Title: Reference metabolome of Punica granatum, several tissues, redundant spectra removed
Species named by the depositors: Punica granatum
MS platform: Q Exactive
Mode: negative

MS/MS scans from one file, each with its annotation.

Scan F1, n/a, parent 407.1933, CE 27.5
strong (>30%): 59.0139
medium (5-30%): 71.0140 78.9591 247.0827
The ion is C18H31O10-. (p = 0.99).
Assigned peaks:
- m/z 247.0827 C10H15O7-
- m/z 71.0140 C3H3O2-
- m/z 59.0139 C2H3O2-

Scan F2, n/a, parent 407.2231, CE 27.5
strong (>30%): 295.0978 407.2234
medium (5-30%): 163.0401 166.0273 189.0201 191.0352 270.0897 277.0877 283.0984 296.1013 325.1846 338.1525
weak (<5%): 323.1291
Likely formula C26H32O4 ([M-H]-, ion C26H31O4-). (p = 0.97).
Ranked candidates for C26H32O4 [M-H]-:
- CC(C)=CCC1=C(O)C(C)(CC=C(C)C)C(=O)C(C(=O)CCc2ccccc2)=C1O (in silico) 0.14
- CC(C)=CCC1(CC=C(C)C)C(=O)C=C(O)C(=C(O)CCCc2ccccc2)C1=O (in silico) 0.03
- something else 0.83
Assigned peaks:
- m/z 407.2234 C26H31O4- (precursor)
- m/z 338.1525 C21H22O4-•
- m/z 323.1291 C20H19O4- loss of C6H12
- m/z 295.0978 C18H15O4-
- m/z 283.0984 C17H15O4-
- m/z 277.0877 C18H13O3-
- m/z 270.0897 C16H14O4-•
- m/z 191.0352 C10H7O4-
- m/z 166.0273 C8H6O4-•
- m/z 163.0401 C9H7O3-

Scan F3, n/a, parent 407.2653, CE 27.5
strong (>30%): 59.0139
The ion is C20H39O8-. (p = 0.99).
Assigned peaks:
- m/z 59.0139 C2H3O2-

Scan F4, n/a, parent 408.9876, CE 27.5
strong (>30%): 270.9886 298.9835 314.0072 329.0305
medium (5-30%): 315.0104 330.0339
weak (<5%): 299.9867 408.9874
Likely formula C16H10O11S ([M-H]-, ion C16H9O11S-). (p = 0.98).
Assigned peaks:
- m/z 408.9874 C16H9O11S- (precursor)
- m/z 329.0305 C16H9O8- loss of SO3

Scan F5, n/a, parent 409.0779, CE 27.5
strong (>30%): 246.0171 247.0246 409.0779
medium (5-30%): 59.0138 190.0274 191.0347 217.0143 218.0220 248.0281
Likely formula C18H18O11 ([M-H]-, ion C18H17O11-). (p = 1.00).
Ranked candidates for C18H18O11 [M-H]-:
- Cc1cc2oc3cc(O)c(O)c(OC4OC(CO)C(O)C(O)C4O)c3c2c(=O)o1 0.35
- something else 0.65
Assigned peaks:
- m/z 409.0779 C18H17O11- (precursor)
- m/z 247.0246 C12H7O6-
- m/z 218.0220 C11H6O5-•
- m/z 191.0347 C10H7O4-
- m/z 190.0274 C10H6O4-•
- m/z 59.0138 C2H3O2-

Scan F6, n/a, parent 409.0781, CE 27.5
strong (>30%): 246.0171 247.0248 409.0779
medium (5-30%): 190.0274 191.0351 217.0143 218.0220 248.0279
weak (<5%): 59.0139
Likely formula C18H18O11 ([M-H]-, ion C18H17O11-). (p = 1.00).
Ranked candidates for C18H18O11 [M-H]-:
- Cc1cc2oc3cc(O)c(O)c(OC4OC(CO)C(O)C(O)C4O)c3c2c(=O)o1 0.35
- something else 0.65
Assigned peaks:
- m/z 409.0779 C18H17O11- (precursor)
- m/z 247.0248 C12H7O6-
- m/z 218.0220 C11H6O5-•
- m/z 191.0351 C10H7O4-
- m/z 190.0274 C10H6O4-•
- m/z 59.0139 C2H3O2-

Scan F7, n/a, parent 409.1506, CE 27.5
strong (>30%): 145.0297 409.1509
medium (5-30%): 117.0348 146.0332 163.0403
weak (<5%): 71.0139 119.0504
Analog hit: 2-Propenoic acid, 3-(4-hydroxyphenyl)-, 3-(beta-D-glucopyranosyloxy)-1-methylbutyl ester, (2E)- | CC(CC(C)OC1OC(CO)C(O)C(O)C1O)OC(=O)C=Cc1ccc(O)cc1 | [M-H]- | delta -2.0157 | -H2. (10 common, 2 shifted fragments) Likely C20H26O9, observed as [M-H]-. The link is tentative.
Assigned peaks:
- m/z 409.1509 C20H25O9- (precursor)
- m/z 163.0403 C9H7O3-
- m/z 145.0297 C9H5O2-
- m/z 119.0504 C8H7O-
- m/z 117.0348 C8H5O-
- m/z 71.0139 C3H3O2-

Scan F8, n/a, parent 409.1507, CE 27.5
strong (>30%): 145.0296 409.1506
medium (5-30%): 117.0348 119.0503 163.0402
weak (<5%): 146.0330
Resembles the [M-H]- spectrum of 2-Propenoic acid, 3-(4-hydroxyphenyl)-, 3-(beta-D-glucopyranosyloxy)-1-methylbutyl ester, (2E)- (CC(CC(C)OC1OC(CO)C(O)C(O)C1O)OC(=O)C=Cc1ccc(O)cc1, m/z 411.1661); the precursor differs by -H2. (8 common, 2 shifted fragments) Likely C20H26O9, observed as [M-H]-. Treat the relationship as a lead only.
Assigned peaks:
- m/z 409.1506 C20H25O9- (precursor)
- m/z 163.0402 C9H7O3-
- m/z 145.0296 C9H5O2-
- m/z 119.0503 C8H7O-
- m/z 117.0348 C8H5O-

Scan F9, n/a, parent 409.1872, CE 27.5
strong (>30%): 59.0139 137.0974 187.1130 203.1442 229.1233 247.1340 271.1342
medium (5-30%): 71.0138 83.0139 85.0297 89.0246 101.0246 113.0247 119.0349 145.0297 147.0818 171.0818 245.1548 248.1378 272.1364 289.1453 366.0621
Likely formula C21H30O8 ([M-H]-, ion C21H29O8-). (p = 0.98).
Ranked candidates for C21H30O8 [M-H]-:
- CC(C=CC1C(C)=CC(=O)CC1(C)C)=CC(=O)OC1OC(CO)C(O)C(O)C1O (in silico) 0.13
- CC(C(=O)OC1OC(CO)C(O)C(O)C1O)=C1CC2(C)C(=CC1=O)CCCC2C 0.09
- C=C(C(=O)OCC1OC(O)C(O)C(O)C1O)C1CCC2(C)CCC(=O)C(C)=C2C1 0.03
- something else 0.75
Assigned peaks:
- m/z 289.1453 C17H21O4-
- m/z 271.1342 C17H19O3-
- m/z 247.1340 C15H19O3-
- m/z 245.1548 C16H21O2-
- m/z 229.1233 C15H17O2-
- m/z 203.1442 C14H19O-
- m/z 187.1130 C13H15O-
- m/z 171.0818 C12H11O-
- m/z 147.0818 C10H11O-
- m/z 145.0297 C9H5O2-
- m/z 137.0974 C9H13O-
- m/z 119.0349 C4H7O4-
- m/z 113.0247 C5H5O3-
- m/z 101.0246 C4H5O3-
- m/z 89.0246 C3H5O3-
- m/z 85.0297 C4H5O2-
- m/z 83.0139 C4H3O2-
- m/z 71.0138 C3H3O2-
- m/z 59.0139 C2H3O2-

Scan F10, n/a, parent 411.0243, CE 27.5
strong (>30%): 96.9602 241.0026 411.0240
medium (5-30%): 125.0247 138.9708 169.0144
The ion is C13H15O13S-. (p = 1.00).
Assigned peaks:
- m/z 411.0240 C13H15O13S- (precursor)
- m/z 241.0026 C6H9O8S-
- m/z 169.0144 C7H5O5-
- m/z 138.9708 C2H3O5S-
- m/z 125.0247 C6H5O3-
- m/z 96.9602 HO4S-

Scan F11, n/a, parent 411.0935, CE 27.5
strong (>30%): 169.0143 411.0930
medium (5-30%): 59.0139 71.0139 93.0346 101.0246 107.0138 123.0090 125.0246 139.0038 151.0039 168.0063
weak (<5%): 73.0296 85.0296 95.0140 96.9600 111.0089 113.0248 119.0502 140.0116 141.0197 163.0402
Likely formula C18H20O11 ([M-H]-, ion C18H19O11-). (p = 0.98).
Assigned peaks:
- m/z 411.0930 C18H19O11- (precursor)
- m/z 169.0143 C7H5O5-
- m/z 168.0063 C7H4O5-•
- m/z 163.0402 C9H7O3-
- m/z 141.0197 C6H5O4-
- m/z 140.0116 C6H4O4-•
- m/z 125.0246 C6H5O3-
- m/z 119.0502 C8H7O-
- m/z 113.0248 C5H5O3-
- m/z 111.0089 C5H3O3-
- m/z 101.0246 C4H5O3-
- m/z 95.0140 C5H3O2-
- m/z 93.0346 C6H5O-
- m/z 85.0296 C4H5O2-
- m/z 73.0296 C3H5O2-
- m/z 71.0139 C3H3O2-
- m/z 59.0139 C2H3O2-

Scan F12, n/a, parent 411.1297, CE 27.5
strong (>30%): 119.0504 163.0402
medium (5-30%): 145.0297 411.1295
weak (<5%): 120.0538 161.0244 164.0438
Likely formula C19H24O10 ([M-H]-, ion C19H23O10-). (p = 0.88).
Assigned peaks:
- m/z 411.1295 C19H23O10- (precursor)
- m/z 163.0402 C9H7O3-
- m/z 161.0244 C9H5O3-
- m/z 145.0297 C9H5O2-
- m/z 119.0504 C8H7O-

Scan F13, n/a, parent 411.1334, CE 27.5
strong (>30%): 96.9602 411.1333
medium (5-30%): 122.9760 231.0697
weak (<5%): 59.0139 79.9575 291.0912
Likely formula C16H28O10S ([M-H]-, ion C16H27O10S-). (p = 0.99).
Assigned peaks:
- m/z 411.1333 C16H27O10S- (precursor)
- m/z 291.0912 C12H19O6S-
- m/z 231.0697 C10H15O4S-
- m/z 122.9760 C2H3O4S-
- m/z 96.9602 HO4S-
- m/z 59.0139 C2H3O2-

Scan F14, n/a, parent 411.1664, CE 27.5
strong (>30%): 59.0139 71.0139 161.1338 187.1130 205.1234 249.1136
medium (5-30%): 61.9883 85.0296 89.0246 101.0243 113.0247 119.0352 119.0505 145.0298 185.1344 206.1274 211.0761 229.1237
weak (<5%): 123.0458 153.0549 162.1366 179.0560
The ion is C20H27O9-. (p = 0.99).
Assigned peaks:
- m/z 249.1136 C14H17O4-
- m/z 229.1237 C15H17O2-
- m/z 211.0761 C14H11O2-
- m/z 205.1234 C13H17O2-
- m/z 187.1130 C13H15O-
- m/z 185.1344 C14H17-
- m/z 179.0560 C6H11O6-
- m/z 161.1338 C12H17-
- m/z 145.0298 C9H5O2-
- m/z 123.0458 C7H7O2-
- m/z 119.0505 C8H7O-
- m/z 119.0352 C4H7O4-
- m/z 113.0247 C5H5O3-
- m/z 101.0243 C4H5O3-
- m/z 89.0246 C3H5O3-
- m/z 85.0296 C4H5O2-
- m/z 71.0139 C3H3O2-
- m/z 59.0139 C2H3O2-

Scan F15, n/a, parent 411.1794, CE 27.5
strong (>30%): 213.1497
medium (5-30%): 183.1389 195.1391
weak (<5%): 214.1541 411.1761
Unassigned.

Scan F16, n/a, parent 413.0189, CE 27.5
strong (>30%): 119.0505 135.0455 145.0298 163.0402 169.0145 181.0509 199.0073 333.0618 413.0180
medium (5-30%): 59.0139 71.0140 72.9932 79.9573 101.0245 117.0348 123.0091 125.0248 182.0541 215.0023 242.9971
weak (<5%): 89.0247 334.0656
Ion formula probably C16H13O11S-. (p = 0.59).
Assigned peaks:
- m/z 413.0180 C16H13O11S- (precursor)
- m/z 333.0618 C16H13O8- loss of SO3
- m/z 242.9971 C9H7O6S-
- m/z 215.0023 C8H7O5S-
- m/z 199.0073 C8H7O4S-
- m/z 181.0509 C9H9O4-
- m/z 169.0145 C7H5O5-
- m/z 163.0402 C9H7O3-
- m/z 145.0298 C9H5O2-
- m/z 135.0455 C8H7O2-
- m/z 125.0248 C6H5O3-
- m/z 119.0505 C8H7O-
- m/z 117.0348 C8H5O-
- m/z 101.0245 C4H5O3-
- m/z 89.0247 C3H5O3-
- m/z 72.9932 C2HO3-
- m/z 71.0140 C3H3O2-
- m/z 59.0139 C2H3O2-

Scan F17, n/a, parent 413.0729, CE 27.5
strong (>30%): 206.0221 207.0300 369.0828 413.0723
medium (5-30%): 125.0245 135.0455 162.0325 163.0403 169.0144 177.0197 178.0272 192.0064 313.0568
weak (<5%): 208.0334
Likely formula C17H18O12 ([M-H]-, ion C17H17O12-). (p = 0.99).
Assigned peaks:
- m/z 413.0723 C17H17O12- (precursor)
- m/z 369.0828 C16H17O10- loss of CO2
- m/z 313.0568 C13H13O9-
- m/z 207.0300 C10H7O5-
- m/z 206.0221 C10H6O5-•
- m/z 177.0197 C9H5O4-
- m/z 169.0144 C7H5O5-
- m/z 163.0403 C9H7O3-
- m/z 135.0455 C8H7O2-
- m/z 125.0245 C6H5O3-

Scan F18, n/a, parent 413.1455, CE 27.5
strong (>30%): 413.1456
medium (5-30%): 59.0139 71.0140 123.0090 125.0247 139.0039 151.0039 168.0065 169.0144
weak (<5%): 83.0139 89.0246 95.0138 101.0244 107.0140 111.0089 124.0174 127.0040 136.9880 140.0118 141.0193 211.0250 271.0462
Likely formula C19H26O10 ([M-H]-, ion C19H25O10-). (p = 1.00).
Ranked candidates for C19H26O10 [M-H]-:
- CCC=CCCOC1OC(COC(=O)c2cc(O)c(O)c(O)c2)C(O)C(O)C1O (in silico) 0.14
- something else 0.86
Assigned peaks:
- m/z 413.1456 C19H25O10- (precursor)
- m/z 271.0462 C11H11O8-
- m/z 211.0250 C9H7O6-
- m/z 169.0144 C7H5O5-
- m/z 168.0065 C7H4O5-•
- m/z 141.0193 C6H5O4-
- m/z 140.0118 C6H4O4-•
- m/z 127.0040 C5H3O4-
- m/z 125.0247 C6H5O3-
- m/z 111.0089 C5H3O3-
- m/z 101.0244 C4H5O3-
- m/z 95.0138 C5H3O2-
- m/z 89.0246 C3H5O3-
- m/z 83.0139 C4H3O2-
- m/z 71.0140 C3H3O2-
- m/z 59.0139 C2H3O2-

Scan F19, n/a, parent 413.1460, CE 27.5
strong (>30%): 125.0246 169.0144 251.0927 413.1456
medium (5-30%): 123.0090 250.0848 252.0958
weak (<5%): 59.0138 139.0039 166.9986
Likely formula C19H26O10 ([M-H]-, ion C19H25O10-). (p = 0.99).
Assigned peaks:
- m/z 413.1456 C19H25O10- (precursor)
- m/z 251.0927 C13H15O5-
- m/z 250.0848 C13H14O5-•
- m/z 169.0144 C7H5O5-
- m/z 125.0246 C6H5O3-
- m/z 59.0138 C2H3O2-

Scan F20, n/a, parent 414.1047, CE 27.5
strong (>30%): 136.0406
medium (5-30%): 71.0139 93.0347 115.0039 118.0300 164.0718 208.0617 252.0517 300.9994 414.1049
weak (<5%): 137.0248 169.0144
Likely formula C17H21NO11 ([M-H]-, ion C17H20NO11-). Likely class: Carboxylic acids and derivatives. (p = 0.98).
Ranked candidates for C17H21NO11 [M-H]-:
- O=C(O)CC(NC(=O)c1ccccc1OC1OC(CO)C(O)C(O)C1O)C(=O)O (in silico) 0.22
- something else 0.78
Assigned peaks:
- m/z 414.1049 C17H20NO11- (precursor)
- m/z 252.0517 C11H10NO6-
- m/z 208.0617 C10H10NO4-
- m/z 169.0144 C7H5O5-
- m/z 164.0718 C9H10NO2-
- m/z 137.0248 C7H5O3-
- m/z 136.0406 C7H6NO2-
- m/z 118.0300 C7H4NO-
- m/z 115.0039 C4H3O4-
- m/z 93.0347 C6H5O-
- m/z 71.0139 C3H3O2-

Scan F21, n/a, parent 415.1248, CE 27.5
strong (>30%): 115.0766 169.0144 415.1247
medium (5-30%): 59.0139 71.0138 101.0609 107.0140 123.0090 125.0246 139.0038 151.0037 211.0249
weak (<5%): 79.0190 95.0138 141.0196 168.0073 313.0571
Likely formula C18H24O11 ([M-H]-, ion C18H23O11-). (p = 0.97).
Assigned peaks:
- m/z 415.1247 C18H23O11- (precursor)
- m/z 313.0571 C13H13O9-
- m/z 211.0249 C9H7O6-
- m/z 169.0144 C7H5O5-
- m/z 141.0196 C6H5O4-
- m/z 125.0246 C6H5O3-
- m/z 115.0766 C6H11O2-
- m/z 101.0609 C5H9O2-
- m/z 95.0138 C5H3O2-
- m/z 79.0190 C5H3O-
- m/z 71.0138 C3H3O2-
- m/z 59.0139 C2H3O2-

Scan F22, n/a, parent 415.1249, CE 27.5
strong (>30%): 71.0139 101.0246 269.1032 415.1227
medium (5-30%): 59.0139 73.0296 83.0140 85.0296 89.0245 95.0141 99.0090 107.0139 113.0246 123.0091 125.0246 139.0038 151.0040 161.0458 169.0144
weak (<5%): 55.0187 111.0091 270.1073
Unassigned.

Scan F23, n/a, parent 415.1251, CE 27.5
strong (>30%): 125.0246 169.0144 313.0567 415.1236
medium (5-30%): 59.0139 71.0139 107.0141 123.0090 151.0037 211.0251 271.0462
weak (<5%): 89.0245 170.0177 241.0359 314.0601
Likely formula C18H24O11 ([M-H]-, ion C18H23O11-). (p = 0.99).
Assigned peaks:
- m/z 415.1236 C18H23O11- (precursor)
- m/z 313.0567 C13H13O9-
- m/z 271.0462 C11H11O8-
- m/z 241.0359 C10H9O7-
- m/z 211.0251 C9H7O6-
- m/z 169.0144 C7H5O5-
- m/z 125.0246 C6H5O3-
- m/z 89.0245 C3H5O3-
- m/z 71.0139 C3H3O2-
- m/z 59.0139 C2H3O2-

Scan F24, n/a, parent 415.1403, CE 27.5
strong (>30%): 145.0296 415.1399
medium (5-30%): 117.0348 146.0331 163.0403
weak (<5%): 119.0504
Likely formula C22H24O8 ([M-H]-, ion C22H23O8-). (p = 0.98).
Assigned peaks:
- m/z 415.1399 C22H23O8- (precursor)
- m/z 163.0403 C9H7O3-
- m/z 145.0296 C9H5O2-
- m/z 119.0504 C8H7O-
- m/z 117.0348 C8H5O-

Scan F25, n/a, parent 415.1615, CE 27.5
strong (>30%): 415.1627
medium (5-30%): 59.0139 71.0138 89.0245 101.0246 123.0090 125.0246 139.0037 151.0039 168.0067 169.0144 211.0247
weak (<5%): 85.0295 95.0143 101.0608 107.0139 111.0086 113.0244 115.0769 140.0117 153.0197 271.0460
Likely formula C19H28O10 ([M-H]-, ion C19H27O10-). (p = 0.98).
Ranked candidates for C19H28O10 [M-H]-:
- CCCCCCOC1OC(COC(=O)c2cc(O)c(O)c(O)c2)C(O)C(O)C1O (in silico) 0.09
- CCCCCCOC1OC(CO)C(O)C(O)C1OC(=O)c1cc(O)c(O)c(O)c1 (in silico) 0.03
- something else 0.88
Assigned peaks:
- m/z 415.1627 C19H27O10- (precursor)
- m/z 271.0460 C11H11O8-
- m/z 211.0247 C9H7O6-
- m/z 169.0144 C7H5O5-
- m/z 168.0067 C7H4O5-•
- m/z 153.0197 C7H5O4-
- m/z 140.0117 C6H4O4-•
- m/z 125.0246 C6H5O3-
- m/z 115.0769 C6H11O2-
- m/z 113.0244 C5H5O3-
- m/z 111.0086 C5H3O3-
- m/z 101.0608 C5H9O2-
- m/z 101.0246 C4H5O3-
- m/z 95.0143 C5H3O2-
- m/z 89.0245 C3H5O3-
- m/z 85.0295 C4H5O2-
- m/z 71.0138 C3H3O2-
- m/z 59.0139 C2H3O2-
